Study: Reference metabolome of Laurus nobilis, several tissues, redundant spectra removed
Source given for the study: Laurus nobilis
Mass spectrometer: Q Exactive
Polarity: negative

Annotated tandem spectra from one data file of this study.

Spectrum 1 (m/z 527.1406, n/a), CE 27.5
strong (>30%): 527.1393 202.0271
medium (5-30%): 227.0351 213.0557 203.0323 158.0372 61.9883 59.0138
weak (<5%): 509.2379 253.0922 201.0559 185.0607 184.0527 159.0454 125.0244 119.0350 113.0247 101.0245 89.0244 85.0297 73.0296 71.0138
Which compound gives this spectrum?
Composition C23H27O14-; not identified further. Likely class: Organooxygen compounds. Confidence 1.00.
Peaks: 59.0138: C2H3O2- | 71.0138: C3H3O2- | 89.0244: C3H5O3- | 158.0372: C10H6O2-• | 202.0271: C11H6O4-• | 213.0557: C13H9O3- | 227.0351: C13H7O4- | 527.1393: C23H27O14- (precursor)

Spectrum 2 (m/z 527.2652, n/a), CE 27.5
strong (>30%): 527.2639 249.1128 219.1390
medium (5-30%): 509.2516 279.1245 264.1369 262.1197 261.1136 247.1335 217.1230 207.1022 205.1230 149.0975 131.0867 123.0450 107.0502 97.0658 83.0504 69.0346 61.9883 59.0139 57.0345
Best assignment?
Composition C30H39O8-; not identified further. Confidence 0.92.
Peaks: 57.0345: C3H5O- | 59.0139: C2H3O2- | 69.0346: C4H5O- | 83.0504: C5H7O- | 97.0658: C6H9O- | 107.0502: C7H7O- | 123.0450: C7H7O2- | 131.0867: C10H11- | 149.0975: C10H13O- | 205.1230: C13H17O2- | 207.1022: C12H15O3- | 217.1230: C14H17O2- | 219.1390: C14H19O2- | 261.1136: C15H17O4- | 264.1369: C15H20O4-• | 279.1245: C15H19O5- | 527.2639: C30H39O8- (precursor)

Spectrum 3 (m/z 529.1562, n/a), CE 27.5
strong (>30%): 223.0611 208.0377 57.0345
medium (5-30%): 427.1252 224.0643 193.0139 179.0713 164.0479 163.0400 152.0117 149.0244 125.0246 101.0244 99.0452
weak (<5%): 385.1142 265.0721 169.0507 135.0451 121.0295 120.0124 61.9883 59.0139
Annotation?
C23H29O14-; most likely C23H30O14 as [M-H]-. No structure assigned. Likely class: Saccharolipids. Confidence 1.00.
Peaks: 57.0345: C3H5O- | 59.0139: C2H3O2- | 99.0452: C5H7O2- | 101.0244: C4H5O3- | 125.0246: C6H5O3- | 149.0244: C8H5O3- | 163.0400: C9H7O3- | 164.0479: C9H8O3-• | 179.0713: C10H11O3- | 193.0139: C9H5O5- | 208.0377: C10H8O5-• | 223.0611: C11H11O5- | 385.1142: C17H21O10- loss of C6H8O4 | 427.1252: C19H23O11- loss of C4H6O3
Ranked candidates for C23H30O14 [M-H]-: COc1cc(C=CC(=O)O)cc(OC)c1OC1OC(COC(=O)CC(C)(O)CC(=O)O)C(O)C(O)C1O (in silico) (0.15) | not listed (0.85)

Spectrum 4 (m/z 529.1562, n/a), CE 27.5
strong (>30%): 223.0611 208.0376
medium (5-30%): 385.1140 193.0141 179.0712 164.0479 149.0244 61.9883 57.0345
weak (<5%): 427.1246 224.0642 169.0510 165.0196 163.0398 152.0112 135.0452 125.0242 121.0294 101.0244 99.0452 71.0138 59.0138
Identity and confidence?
C23H29O14-; most likely C23H30O14 as [M-H]-. No structure assigned. Likely class: Saccharolipids. Confidence 1.00.
Peaks: 57.0345: C3H5O- | 99.0452: C5H7O2- | 101.0244: C4H5O3- | 149.0244: C8H5O3- | 163.0398: C9H7O3- | 164.0479: C9H8O3-• | 179.0712: C10H11O3- | 193.0141: C9H5O5- | 208.0376: C10H8O5-• | 223.0611: C11H11O5- | 385.1140: C17H21O10- loss of C6H8O4 | 427.1246: C19H23O11- loss of C4H6O3
Ranked candidates for C23H30O14 [M-H]-: COc1cc(C=CC(=O)O)cc(OC)c1OC1OC(COC(=O)CC(C)(O)CC(=O)O)C(O)C(O)C1O (in silico) (0.15) | not listed (0.85)

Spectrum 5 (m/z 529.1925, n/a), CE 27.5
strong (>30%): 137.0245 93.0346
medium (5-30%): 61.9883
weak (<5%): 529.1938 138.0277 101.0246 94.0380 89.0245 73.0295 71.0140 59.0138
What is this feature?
C24H33O13-; most likely C24H34O13 as [M-H]-. No structure assigned. Confidence 0.91.
Peaks: 93.0346: C6H5O- | 137.0245: C7H5O3- | 529.1938: C24H33O13- (precursor)
